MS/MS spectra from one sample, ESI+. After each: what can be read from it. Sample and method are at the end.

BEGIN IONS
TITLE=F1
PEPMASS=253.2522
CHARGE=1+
71.086 100 C5H11+
57.070 93 C4H9+
141.127 70 C9H17O+
81.070 70 C6H9+
123.117 39 C9H15+
95.085 39 C7H11+
67.055 36 C5H7+
253.253 33 C17H33O+ (precursor)
109.101 26 C8H13+
97.101 19 C7H13+
69.070 17 C5H9+
83.086 15 C6H11+
55.055 10 C4H7+
235.242 9 C17H31+ (loss of H2O)
73.065 9 C4H9O+
111.117 7 C8H15+
137.132 5 C10H17+
END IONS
Ion formula C17H33O+; adduct and structure open. Likely class: Fatty Acyls. Retention 430 s.

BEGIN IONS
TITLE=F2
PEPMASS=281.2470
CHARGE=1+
81.070 100 C6H9+
57.070 69 C4H9+
71.086 66 C5H11+
67.055 65 C5H7+
141.128 40 C9H17O+
95.086 39 C7H11+
109.101 39 C8H13+
107.086 38 C8H11+
123.117 35 C9H15+
79.054 31 C6H7+
281.247 30 C18H33O2+ (precursor)
69.070 24 C5H9+
133.101 24 C10H13+
83.086 20 C6H11+
105.070 20 C8H9+
97.101 19 C7H13+
119.086 18 C9H11+
91.054 16 C7H7+
245.226 15 C18H29+ (loss of 2 H2O)
121.101 10 C9H13+
55.055 9 C4H7+
85.065 8 C5H9O+
263.236 6 C18H31O+ (loss of H2O)
97.065 6 C6H9O+
135.117 6 C10H15+
83.049 6 C5H7O+
161.133 6
71.049 5 C4H7O+
END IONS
Ion formula C18H33O2+; adduct and structure open. Likely class: Fatty Acyls. Retention 430 s.

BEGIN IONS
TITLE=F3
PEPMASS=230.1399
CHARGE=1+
230.140 100 C12H16N5+ (precursor)
148.087 14 C8H10N3+ (loss of C4H6N2)
124.087 12 C6H10N3+
141.121 3
107.060 3 C6H7N2+
185.155 3
141.872 3
82.065 3 C5H8N+
117.095 3
53.013 2 C2HN2+
END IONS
Ion formula C12H16N5+; adduct and structure open. Retention 430 s.

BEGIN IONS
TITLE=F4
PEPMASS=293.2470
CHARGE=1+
95.086 100 C7H11+
81.070 75 C6H9+
109.101 62 C8H13+
67.054 54 C5H7+
293.246 50 C19H33O2+ (precursor)
123.117 49 C9H15+
261.221 10 C18H29O+ (loss of CH4O)
69.070 9 C5H9+
119.086 7 C9H11+
137.132 7 C10H17+
95.119 7
112.011 6
111.080 6 C7H11O+
110.845 6
83.086 6 C6H11+
78.905 6
END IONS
Ion formula C19H33O2+; adduct and structure open. Likely class: Fatty Acyls. Retention 431 s.

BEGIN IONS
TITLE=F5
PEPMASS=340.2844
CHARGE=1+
340.285 100 C20H38NO3+ (precursor)
60.045 40 C2H6NO+
298.274 20 C18H36NO2+ (loss of C2H2O)
83.086 17 C6H11+
280.262 15
95.086 15 C7H11+
81.070 14 C6H9+
142.159 13 C9H20N+
97.101 12 C7H13+
69.070 8 C5H9+
109.101 7 C8H13+
263.237 6 C18H31O+ (loss of C2H7NO2)
67.055 5 C5H7+
107.085 4 C8H11+
133.101 4 C10H13+
119.085 4 C9H11+
57.071 4 C4H9+
137.132 4 C10H17+
318.162 3
245.228 3
55.055 3 C4H7+
172.133 3 C9H18NO2+
135.924 3
91.913 3
71.086 3 C5H11+
END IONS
Ion formula C20H38NO3+; adduct and structure open. Retention 434 s.

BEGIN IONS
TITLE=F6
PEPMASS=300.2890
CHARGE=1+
62.060 100 C2H8NO+
300.290 13 C18H38NO2+ (precursor)
283.262 13 C18H35O2+ (loss of NH3)
57.070 7 C4H9+
71.086 5 C5H11+
95.086 4 C7H11+
END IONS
C18H37NO2, seen as [M+H]+. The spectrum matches Palmitoylethanolamide, CCCCCCCCCCCCCCCC(=O)NCCO (MSI level 2). The spectrum does not place double bonds or branches. Class: Carboximidic acids and derivatives. Retention 434 s.

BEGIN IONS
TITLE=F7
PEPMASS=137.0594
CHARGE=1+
137.060 100 C8H9O2+ (precursor)
81.070 49 C6H9+ (loss of C2O2)
109.065 41 C7H9O+ (loss of CO)
95.086 13
79.054 13 C6H7+ (loss of C2H2O2)
67.054 5 C5H7+ (loss of C3H2O2)
69.034 4 C4H5O+ (loss of C4H4O)
70.942 3
62.934 3
END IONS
Ion formula C8H9O2+; adduct and structure open. Retention 435 s.

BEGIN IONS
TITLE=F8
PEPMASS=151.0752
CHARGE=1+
151.075 100 C9H11O2+ (precursor)
123.080 32 C8H11O+ (loss of CO)
95.085 20 C7H11+ (loss of C2O2)
67.055 8 C5H7+ (loss of C4H4O2)
105.070 5 C8H9+ (loss of CH2O2)
93.070 3 C7H9+ (loss of C2H2O2)
81.070 2 C6H9+ (loss of C3H2O2)
END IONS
Ion C9H11O2+, likely [M+H]+ of C9H10O2; structure open. Retention 452 s.
Possible structures for C9H10O2 [M+H]+ (probability): 2-Ethyl-4-(2-furanyl)-2-propenal, CCC(C=O)=Cc1ccco1: 12%; 2-methyl-3-(3-methylfuran-2-yl)prop-2-enal, CC(C=O)=Cc1occc1C: 6%; other: 82%

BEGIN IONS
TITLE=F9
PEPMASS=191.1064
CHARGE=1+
191.107 100 C12H15O2+ (precursor)
163.111 11 C11H15O+ (loss of CO)
135.080 9 C9H11O+ (loss of C3H4O)
168.056 8
107.086 7 C8H11+ (loss of C4H4O2)
135.116 7 C10H15+ (loss of C2O2)
109.101 6 C8H13+ (loss of C4H2O2)
167.055 6
95.085 6 C7H11+ (loss of C5H4O2)
119.086 6 C9H11+ (loss of C3H4O2)
113.154 5
55.995 4
END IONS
Ion formula C12H15O2+; adduct and structure open. Retention 454 s.
Possible structures for C12H14O2 [M+H]+ (probability): 3,6,8-trimethyl-3,4-dihydrochromen-2-one, Cc1cc(C)c2c(c1)CC(C)C(=O)O2: 22%; CC1(C=CC=O)CCCc2ccoc21: 12%; 2-(furan-2-yl)-4,4-dimethylcyclohex-2-en-1-one, CC1(C)C=C(c2ccco2)C(=O)CC1: 6%; other: 60%

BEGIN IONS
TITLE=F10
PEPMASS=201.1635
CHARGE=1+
201.164 100 C15H21+ (precursor)
159.117 48 C12H15+ (loss of C3H6)
145.101 22 C11H13+ (loss of C4H8)
64.978 6
179.230 5
79.870 4
END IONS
Ion formula C15H21+; adduct and structure open. Retention 454 s.

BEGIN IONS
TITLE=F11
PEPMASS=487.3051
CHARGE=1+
197.081 100 C10H13O4+
95.085 12 C7H11+
107.085 11 C8H11+
237.113 4 C13H17O4+
231.102 4 C14H15O3+
END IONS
Ion formula C29H43O6+; adduct and structure open. Likely class: Prenol lipids. Retention 464 s.

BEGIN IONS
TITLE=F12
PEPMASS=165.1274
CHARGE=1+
165.128 100 C11H17O+ (precursor)
81.070 78 C6H9+ (loss of C5H8O)
67.055 69 C5H7+ (loss of C6H10O)
148.087 54
142.967 53
147.117 51 C11H15+ (loss of H2O)
115.964 48
95.086 48 C7H11+ (loss of C4H6O)
109.101 44 C8H13+ (loss of C3H4O)
124.087 38
137.096 36 C9H13O+ (loss of C2H4)
107.060 33
121.101 25 C9H13+ (loss of C2H4O)
83.061 23
119.086 22 C9H11+ (loss of C2H6O)
105.070 11 C8H9+ (loss of C3H8O)
107.086 10 C8H11+ (loss of C3H6O)
116.972 9
91.054 8 C7H7+ (loss of C4H10O)
93.070 8 C7H9+ (loss of C4H8O)
123.117 7 C9H15+ (loss of C2H2O)
133.975 7
109.065 7
113.964 5
56.042 5
END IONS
Ion formula C11H17O+; adduct and structure open. Retention 474 s.

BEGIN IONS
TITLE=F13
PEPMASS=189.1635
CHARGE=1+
189.164 100 C14H21+ (precursor)
133.101 42 C10H13+ (loss of C4H8)
147.117 36 C11H15+ (loss of C3H6)
119.086 29 C9H11+ (loss of C5H10)
105.070 20 C8H9+ (loss of C6H12)
107.086 17 C8H11+ (loss of C6H10)
148.087 15
95.086 14 C7H11+ (loss of C7H10)
161.132 6 C12H17+ (loss of C2H4)
107.060 5
149.024 5
81.070 5 C6H9+
121.101 5 C9H13+ (loss of C5H8)
172.087 4
91.054 4 C7H7+ (loss of C7H14)
87.034 3
79.055 3 C6H7+
109.885 3
74.064 3
110.916 3
50.949 2
END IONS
Ion formula C14H21+; adduct and structure open. Retention 474 s.
Possible structures for C14H22O [M+H-H2O]+ (probability): C=C(C)C1CCC2(C)CCC(O)C=C2C1: 9%; CC1=CC2(C=CC(C)O2)C(C(C)C)CC1: 3%; 7,7-dimethyl-6-methylidenetricyclo[6.2.1.01,5]undecan-3-ol, C=C1C2CC(O)CC23CCC(C3)C1(C)C: 3%; other: 85%

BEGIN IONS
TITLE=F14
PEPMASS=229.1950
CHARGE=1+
229.195 100 C17H25+ (precursor)
159.117 11 C12H15+ (loss of C5H10)
173.132 10 C13H17+ (loss of C4H8)
133.101 9 C10H13+ (loss of C7H12)
121.101 7 C9H13+
187.148 4 C14H19+ (loss of C3H6)
147.117 4 C11H15+ (loss of C6H10)
148.086 3
145.100 3 C11H13+ (loss of C6H12)
107.086 3 C8H11+
109.101 3 C8H13+
119.085 2 C9H11+
69.070 2 C5H9+
81.070 2 C6H9+
135.117 2 C10H15+ (loss of C7H10)
105.070 2 C8H9+
206.786 2
156.932 2
END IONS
Ion formula C17H25+; adduct and structure open. Retention 476 s.

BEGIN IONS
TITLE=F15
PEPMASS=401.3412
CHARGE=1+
97.065 100 C6H9O+
109.065 88 C7H9O+
401.344 43 C27H45O2+ (precursor)
69.070 22 C5H9+
383.331 11 C27H43O+ (loss of H2O)
95.085 9 C7H11+
83.049 5 C5H7O+
97.101 5 C7H13+
81.070 5 C6H9+
251.087 4
205.159 4 C14H21O+
END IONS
Ion formula C27H45O2+; adduct and structure open. Likely class: Steroids and steroid derivatives. Retention 477 s.

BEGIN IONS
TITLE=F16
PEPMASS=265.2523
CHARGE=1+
265.252 100 C18H33O+ (precursor)
95.086 53 C7H11+
69.070 47 C5H9+
247.242 43 C18H31+ (loss of H2O)
81.070 42 C6H9+
97.101 41 C7H13+
83.086 40 C6H11+
135.117 39 C10H15+
121.101 35 C9H13+
109.101 33 C8H13+
149.133 26 C11H17+
67.055 23 C5H7+
57.070 23 C4H9+
107.086 23 C8H11+
55.055 22 C4H7+
93.070 19 C7H9+
163.148 17 C12H19+
71.086 16 C5H11+
111.117 14 C8H15+
123.117 14 C9H15+
97.065 11 C6H9O+
111.080 9 C7H11O+
85.101 9 C6H13+
79.054 8 C6H7+
125.096 7 C8H13O+
151.148 7 C11H19+
137.132 7 C10H17+
191.179 6 C14H23+ (loss of C4H10O)
END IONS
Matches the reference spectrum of FA 18:1: C18H34O2, ion [M+H-H2O]+. Class: fatty acid. Retention 478 s.

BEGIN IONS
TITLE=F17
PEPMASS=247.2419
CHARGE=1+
247.242 100 C18H31+ (precursor)
121.101 62 C9H13+
135.117 58 C10H15+
95.085 39 C7H11+
93.070 39 C7H9+
107.085 38 C8H11+
149.132 37 C11H17+ (loss of C7H14)
81.070 33 C6H9+
163.148 27 C12H19+ (loss of C6H12)
67.055 19 C5H7+
109.101 18 C8H13+
79.054 17 C6H7+
177.164 14 C13H21+ (loss of C5H10)
124.087 14
69.070 10 C5H9+
83.086 10 C6H11+
191.179 9 C14H23+ (loss of C4H8)
123.116 8 C9H15+
57.070 7 C4H9+
97.101 7 C7H13+
55.055 4 C4H7+
137.132 4 C10H17+
71.086 4 C5H11+
165.163 4 C12H21+ (loss of C6H10)
151.148 4 C11H19+ (loss of C7H12)
205.195 4 C15H25+ (loss of C3H6)
END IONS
Ion formula C18H31+; adduct and structure open. Retention 478 s.

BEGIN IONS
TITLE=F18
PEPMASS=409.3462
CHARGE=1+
409.346 100 C29H45O+ (precursor)
201.164 50 C15H21+
177.164 32 C13H21+
215.180 31 C16H23+
95.086 26 C7H11+
121.101 24 C9H13+
159.117 23 C12H15+
189.164 23 C14H21+
187.148 20 C14H19+
109.101 20 C8H13+
161.132 19 C12H17+
203.180 19 C15H23+
107.085 18 C8H11+
119.086 18 C9H11+
133.101 17 C10H13+
145.101 17 C11H13+
149.132 17 C11H17+
81.070 16 C6H9+
147.117 16 C11H15+
175.148 16 C13H19+
163.148 15 C12H19+
173.133 12 C13H17+
391.336 11 C29H43+ (loss of H2O)
123.117 10 C9H15+
135.117 6 C10H15+
139.112 5 C9H15O+
199.149 5 C15H19+
213.164 5 C16H21+
END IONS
Ion formula C29H45O+; adduct and structure open. Retention 483 s.

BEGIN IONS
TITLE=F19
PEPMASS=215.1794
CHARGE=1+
215.180 100 C16H23+ (precursor)
159.117 30 C12H15+ (loss of C4H8)
151.939 28
131.085 24 C10H11+ (loss of C6H12)
145.101 23 C11H13+ (loss of C5H10)
173.133 18 C13H17+ (loss of C3H6)
133.928 10
121.101 6 C9H13+ (loss of C7H10)
107.086 5 C8H11+
74.097 5
END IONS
Ion formula C16H23+; adduct and structure open. Retention 483 s.

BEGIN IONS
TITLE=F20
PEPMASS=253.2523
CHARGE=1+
71.086 100 C5H11+
57.070 83 C4H9+
81.070 67 C6H9+
141.127 56 C9H17O+
123.117 36 C9H15+
95.086 35 C7H11+
67.055 30 C5H7+
109.101 27 C8H13+
253.253 22 C17H33O+ (precursor)
97.101 16 C7H13+
69.070 16 C5H9+
55.055 13 C4H7+
83.086 7 C6H11+
235.242 7 C17H31+ (loss of H2O)
111.117 6 C8H15+
73.065 6 C4H9O+
125.132 4 C9H17+
137.133 4 C10H17+
END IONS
Ion formula C17H33O+; adduct and structure open. Likely class: Fatty Acyls. Retention 489 s.

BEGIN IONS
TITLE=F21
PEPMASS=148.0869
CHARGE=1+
148.087 100 C8H10N3+ (precursor)
107.060 30 C6H7N2+ (loss of C2H3N)
121.029 12
123.964 7
80.948 7
137.867 7
66.034 5 C4H4N+ (loss of C4H6N2)
END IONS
Ion formula C8H10N3+; adduct and structure open. Retention 493 s.

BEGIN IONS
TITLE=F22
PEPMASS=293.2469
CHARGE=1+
81.070 100 C6H9+
95.086 68 C7H11+
109.101 60 C8H13+
67.055 56 C5H7+
293.247 51 C19H33O2+ (precursor)
123.117 36 C9H15+
137.132 14 C10H17+
261.220 9
93.070 8 C7H9+
121.101 8 C9H13+
107.086 8 C8H11+
135.117 8 C10H15+
149.132 7 C11H17+
131.086 7 C10H11+
220.034 7
91.912 6
123.138 6
114.155 6
56.984 5
END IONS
Ion formula C19H33O2+; adduct and structure open. Likely class: Fatty Acyls. Retention 509 s.

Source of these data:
Organism: Mus musculus
Acquired on: Q Exactive
Study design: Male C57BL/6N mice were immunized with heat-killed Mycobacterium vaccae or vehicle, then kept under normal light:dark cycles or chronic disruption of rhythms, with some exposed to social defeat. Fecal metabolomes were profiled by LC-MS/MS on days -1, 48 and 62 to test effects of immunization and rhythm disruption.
Setting: chronic disruption of rhythms
Time: day -1
Latitude and longitude as deposited: 40.10 N, 107.25 W
Social defeat: SHC
Method: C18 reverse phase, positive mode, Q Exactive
Strain: C57BL/6N
Material: feces
Treatment: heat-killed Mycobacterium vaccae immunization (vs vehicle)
Project: ONR Primary - Stool
